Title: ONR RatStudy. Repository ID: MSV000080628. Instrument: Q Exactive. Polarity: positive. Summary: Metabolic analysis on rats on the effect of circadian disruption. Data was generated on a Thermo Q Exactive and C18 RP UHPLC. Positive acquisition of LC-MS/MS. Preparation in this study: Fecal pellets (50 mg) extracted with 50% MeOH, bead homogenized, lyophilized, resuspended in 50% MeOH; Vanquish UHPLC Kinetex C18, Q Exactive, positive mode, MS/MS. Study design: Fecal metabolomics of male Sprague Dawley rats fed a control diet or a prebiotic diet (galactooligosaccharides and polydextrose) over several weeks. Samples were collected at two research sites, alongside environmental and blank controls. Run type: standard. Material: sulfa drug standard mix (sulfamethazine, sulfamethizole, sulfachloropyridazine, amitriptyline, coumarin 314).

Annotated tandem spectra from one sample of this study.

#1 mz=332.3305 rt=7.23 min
big peaks (over 25%)	91.054 [C7H7+] 149.060 240.269 [C16H34N+ (loss of C7H8)] 332.331 [C23H42N+ precursor]
mid-size peaks (5 to 25%)	58.066 [C3H8N+] 64.978 89.060 107.966 121.966 285.930 286.932 292.060 323.171
small peaks (up to 5%)	54.964
Interpretation: Benzyl-dimethyl-tetradecylammonium, CCCCCCCCCCCCCC[N+](C)(C)Cc1ccccc1 or a close isomer (C23H42N, [M]+). Likely class: Benzene and substituted derivatives. Confidence 0.91.
Ranked candidates for C23H42N [M]+: Benzyl-dimethyl-tetradecylammonium, CCCCCCCCCCCCCC[N+](C)(C)Cc1ccccc1 (0.91) | not listed (0.09)

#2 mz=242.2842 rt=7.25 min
big peaks (over 25%)	57.070 [C4H9+ (loss of C12H27N)] 71.086 [C5H11+ (loss of C11H25N)] 90.977 242.284 [C16H36N+ precursor]
mid-size peaks (5 to 25%)	85.101 [C6H13+ (loss of C10H23N)] 178.960 219.019
small peaks (up to 5%)	107.966 114.956 121.966 122.857 148.927 176.921 219.866 220.014 220.033 220.948
Interpretation: The ion is C16H36N+. Likely class: Organonitrogen compounds. Confidence 0.99.

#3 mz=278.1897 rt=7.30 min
big peaks (over 25%)	91.054 [C7H7+ (loss of C13H17N)] 233.133 [C18H17+ (loss of C2H7N)] 278.190 [C20H24N+ precursor]
mid-size peaks (5 to 25%)	84.081 [C5H10N+ (loss of C15H14)] 105.070 [C8H9+ (loss of C12H15N)] 117.070 [C9H9+ (loss of C11H15N)] 149.023 155.086 [C12H11+ (loss of C8H13N)] 191.085 [C15H11+ (loss of C5H13N)] 205.100 [C16H13+ (loss of C4H11N)] 218.109 230.908 234.136 254.919
small peaks (up to 5%)	58.066 [C3H8N+] 64.978 92.058 106.073 118.073 129.070 [C10H9+ (loss of C10H15N)] 179.086 [C14H11+ (loss of C6H13N)] 189.881 210.898 212.896 213.893 253.922 255.916 258.147
Interpretation: The ion is C20H24N+. Likely class: Dibenzocycloheptenes. Confidence 1.00.

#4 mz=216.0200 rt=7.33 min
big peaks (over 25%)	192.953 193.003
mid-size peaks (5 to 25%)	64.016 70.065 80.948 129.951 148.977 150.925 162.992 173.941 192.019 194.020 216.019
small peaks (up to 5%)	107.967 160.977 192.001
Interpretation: No annotation.

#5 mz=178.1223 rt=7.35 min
big peaks (over 25%)	119.049 [C8H7O+ (loss of C3H9N)] 178.122 [C11H16NO+ precursor]
mid-size peaks (5 to 25%)	58.066 [C3H8N+ (loss of C8H8O)] 91.054 [C7H7+ (loss of C4H9NO)]
small peaks (up to 5%)	59.050 [C3H7O+ (loss of C8H9N)] 59.073 73.029 88.021 89.060 103.075 120.052 136.087 137.082 137.107
Interpretation: The ion is C11H16NO+. Confidence 1.00.
Ranked candidates for C11H16NO [M]+: (2-formylphenyl)methyl-trimethylazanium, C[N+](C)(C)Cc1ccccc1C=O (0.08) | (3-formylphenyl)methyl-trimethylazanium, C[N+](C)(C)Cc1cccc(C=O)c1 (0.05) | not listed (0.87)

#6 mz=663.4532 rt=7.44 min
big peaks (over 25%)	57.070 327.077 [C18H16O4P+] 383.140 [C22H24O4P+] 439.203 [C26H32O4P+] 495.266 [C30H40O4P+ (loss of C12H24)] 496.268 551.329 [C34H48O4P+ (loss of C8H16)] 552.332
mid-size peaks (5 to 25%)	59.050 384.144 440.206 607.391 [C38H56O4P+ (loss of C4H8)] 608.397
small peaks (up to 5%)	57.034 73.029 87.045 89.060 92.046 117.091 220.080 246.110 328.080 492.500
Interpretation: Level 3: C42H63O4P | [M+H]+ | Tris(2,4-di-tert-butylphenyl)phosphate or isomer | CC(C)(C)c1ccc(OP(=O)(Oc2ccc(C(C)(C)C)cc2C(C)(C)C)Oc2ccc(C(C)(C)C)cc2C(C)(C)C)c(C(C)(C)C)c1. (Organic acids and derivatives > Organic phosphoric acids and derivatives)

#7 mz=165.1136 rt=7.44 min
big peaks (over 25%)	83.061 [C4H7N2+ (loss of C4H6N2)] 124.087 [C6H10N3+ (loss of C2H3N)] 165.114 [C8H13N4+ precursor]
mid-size peaks (5 to 25%)	125.071 125.082 [C5H9N4+ (loss of C3H4)] 148.087 [C8H10N3+ (loss of NH3)]
small peaks (up to 5%)	59.061 107.060 123.092 147.092 149.082
Interpretation: The ion is C8H13N4+. Confidence 1.00.

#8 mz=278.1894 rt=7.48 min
big peaks (over 25%)	91.054 [C7H7+ (loss of C13H17N)] 105.070 [C8H9+ (loss of C12H15N)] 233.132 [C18H17+ (loss of C2H7N)] 278.190 [C20H24N+ precursor]
mid-size peaks (5 to 25%)	84.081 [C5H10N+ (loss of C15H14)] 117.070 [C9H9+ (loss of C11H15N)] 155.085 [C12H11+ (loss of C8H13N)] 191.086 [C15H11+ (loss of C5H13N)] 210.899 218.109 234.135 254.918
small peaks (up to 5%)	58.066 [C3H8N+] 92.057 106.073 129.070 149.024 178.078 179.086 [C14H11+ (loss of C6H13N)] 187.884 189.882 192.089 192.242 205.101 [C16H13+ (loss of C4H11N)] 230.909 232.905 253.921 255.917
Interpretation: The ion is C20H24N+. Likely class: Dibenzocycloheptenes. Confidence 1.00.

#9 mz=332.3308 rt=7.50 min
big peaks (over 25%)	91.054 [C7H7+] 332.331 [C23H42N+ precursor]
mid-size peaks (5 to 25%)	58.066 [C3H8N+] 107.967 149.060 240.269 [C16H34N+ (loss of C7H8)] 287.926
small peaks (up to 5%)	56.044 64.978 89.920 133.871 135.117 [C10H15+ (loss of C13H27N)] 148.168 184.034 184.889 292.258
Interpretation: Benzyl-dimethyl-tetradecylammonium, CCCCCCCCCCCCCC[N+](C)(C)Cc1ccccc1 or a close isomer (C23H42N, [M]+). Likely class: Benzene and substituted derivatives. Confidence 0.92.
Ranked candidates for C23H42N [M]+: Benzyl-dimethyl-tetradecylammonium, CCCCCCCCCCCCCC[N+](C)(C)Cc1ccccc1 (0.92) | not listed (0.08)

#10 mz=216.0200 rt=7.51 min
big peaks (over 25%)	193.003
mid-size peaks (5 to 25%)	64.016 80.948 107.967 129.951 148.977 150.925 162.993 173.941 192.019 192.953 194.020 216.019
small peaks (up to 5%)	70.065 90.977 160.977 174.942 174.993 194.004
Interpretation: No annotation.

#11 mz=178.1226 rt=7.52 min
big peaks (over 25%)	119.049 [C8H7O+ (loss of C3H9N)] 178.123 [C11H16NO+ precursor]
mid-size peaks (5 to 25%)	58.066 [C3H8N+ (loss of C8H8O)] 91.054 [C7H7+ (loss of C4H9NO)]
small peaks (up to 5%)	59.050 [C3H7O+ (loss of C8H9N)] 59.073 73.029 89.060 97.076 103.075 120.053 136.087
Interpretation: The ion is C11H16NO+. Confidence 1.00.
Ranked candidates for C11H16NO [M]+: (3-formylphenyl)methyl-trimethylazanium, C[N+](C)(C)Cc1cccc(C=O)c1 (0.18) | (2-formylphenyl)methyl-trimethylazanium, C[N+](C)(C)Cc1ccccc1C=O (0.18) | trimethyl(phenacyl)azanium, C[N+](C)(C)CC(=O)c1ccccc1 (0.16) | (4-formylphenyl)methyl-trimethylazanium, C[N+](C)(C)Cc1ccc(C=O)cc1 (0.04) | not listed (0.44)

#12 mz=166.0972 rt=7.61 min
big peaks (over 25%)	124.087 [C6H10N3+ (loss of C2H2O)] 166.097 [C8H12N3O+ precursor]
mid-size peaks (5 to 25%)	83.061 [C4H7N2+ (loss of C4H5NO)] 125.071 [C6H9N2O+ (loss of C2H3N)] 125.082 125.091 148.087 [C8H10N3+ (loss of H2O)]
small peaks (up to 5%)	59.061 [C2H7N2+ (loss of C6H5NO)] 107.061 149.071 149.082
Interpretation: Ion C8H12N3O+, likely [M+H]+ of C8H11N3O; structure open. Confidence 0.89.
Ranked candidates for C8H11N3O [M+H]+: N-(2,5-dimethylpyrimidin-4-yl)acetamide, CC(=O)Nc1nc(C)ncc1C (in silico) (0.09) | CC(=O)Nc1cnc(C)nc1C (in silico) (0.04) | CC(=O)Nc1nc(C)cnc1C (in silico) (0.04) | not listed (0.83)

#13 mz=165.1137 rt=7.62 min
big peaks (over 25%)	83.061 [C4H7N2+ (loss of C4H6N2)] 124.087 [C6H10N3+ (loss of C2H3N)] 165.114 [C8H13N4+ precursor]
mid-size peaks (5 to 25%)	59.061 [C2H7N2+ (loss of C6H6N2)] 125.071 125.082 [C5H9N4+ (loss of C3H4)] 148.087 [C8H10N3+ (loss of NH3)]
small peaks (up to 5%)	107.060 123.092 [C7H11N2+ (loss of CH2N2)] 140.991 147.092 149.082
Interpretation: The ion is C8H13N4+. Confidence 1.00.

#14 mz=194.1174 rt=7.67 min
big peaks (over 25%)	135.044 [C8H7O2+ (loss of C3H9N)] 194.117 [C11H16NO2+ precursor]
mid-size peaks (5 to 25%)	58.066 [C3H8N+ (loss of C8H8O2)] 89.060 123.964
small peaks (up to 5%)	88.076 [C4H10NO+ (loss of C7H6O)] 107.049 [C7H7O+ (loss of C4H9NO)] 111.091 124.087 124.968 133.086 135.091 136.048 136.087 151.098 152.082 152.118 153.113
Interpretation: The ion is C11H16NO2+. Confidence 1.00.
Ranked candidates for C11H16NO2 [M]+: (4-carboxyphenyl)methyl-trimethylazanium, C[N+](C)(C)Cc1ccc(C(=O)O)cc1 (0.41) | not listed (0.59)

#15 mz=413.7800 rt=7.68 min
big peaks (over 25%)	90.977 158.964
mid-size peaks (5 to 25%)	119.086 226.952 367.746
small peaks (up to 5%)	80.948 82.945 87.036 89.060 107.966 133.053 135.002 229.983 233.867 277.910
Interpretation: No annotation.

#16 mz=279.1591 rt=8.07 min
big peaks (over 25%)	57.070 [C4H9+] 149.024 [C8H5O3+ (loss of C8H18O)] 213.923
mid-size peaks (5 to 25%)	84.960 91.054 [C7H7+ (loss of C9H16O4)] 105.070 [C8H9+ (loss of C8H14O4)] 117.070 [C9H9+ (loss of C7H14O4)] 150.027 183.912 210.898 214.923 228.909 231.932 233.134 236.878 236.939 237.909 253.881 254.885 255.880 256.886
small peaks (up to 5%)	55.935 155.086 191.085 201.923 208.883 226.894
Interpretation: Ion C16H23O4+, likely [M+H]+ of C16H22O4; structure open. Likely class: Benzene and substituted derivatives. Confidence 0.94.

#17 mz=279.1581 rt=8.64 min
big peaks (over 25%)	149.023 [C8H5O3+ (loss of C8H18O)]
mid-size peaks (5 to 25%)	57.070 [C4H9+] 84.960 91.054 [C7H7+ (loss of C9H16O4)] 150.027 210.898 213.923 228.908 233.132
small peaks (up to 5%)	105.070 [C8H9+ (loss of C8H14O4)] 117.070 [C9H9+ (loss of C7H14O4)] 191.086 200.918 214.922 236.939 237.908 254.885 256.908
Interpretation: Ion C16H23O4+, likely [M+H]+ of C16H22O4; structure open. Likely class: Benzene and substituted derivatives. Confidence 0.93.
Ranked candidates for C16H22O4 [M+H]+: Dibutyl phthalate, CCCCOC(=O)c1ccccc1C(=O)OCCCC (0.30) | Diisobutyl phthalate, CC(C)COC(=O)c1ccccc1C(=O)OCC(C)C (0.06) | not listed (0.64)

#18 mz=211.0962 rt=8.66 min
big peaks (over 25%)	95.086 [C7H11+ (loss of C4H4O4)] 105.034 [C7H5O+ (loss of C4H10O3)] 113.964 123.080 [C8H11O+ (loss of C3H4O3)] 149.060 [C9H9O2+ (loss of C2H6O2)] 151.039 [C8H7O3+ (loss of C3H8O)] 151.075 [C9H11O2+ (loss of C2H4O2)] 188.923 192.102 193.086 [C11H13O3+ (loss of H2O)] 193.930
mid-size peaks (5 to 25%)	69.070 [C5H9+ (loss of C6H6O4)] 81.070 [C6H9+ (loss of C5H6O4)] 84.960 105.070 [C8H9+ (loss of C3H6O4)] 107.086 [C8H11+ (loss of C3H4O4)] 109.101 [C8H13+ (loss of C3H2O4)] 119.086 [C9H11+ (loss of C2H4O4)] 121.101 [C9H13+ (loss of C2H2O4)] 137.096 [C9H13O+ (loss of C2H2O3)] 147.117 165.091 [C10H13O2+ (loss of CH2O2)] 170.913 186.965 187.919 193.123 205.929 211.096 [C11H15O4+ precursor]
Interpretation: The ion is C11H15O4+. Confidence 0.99.
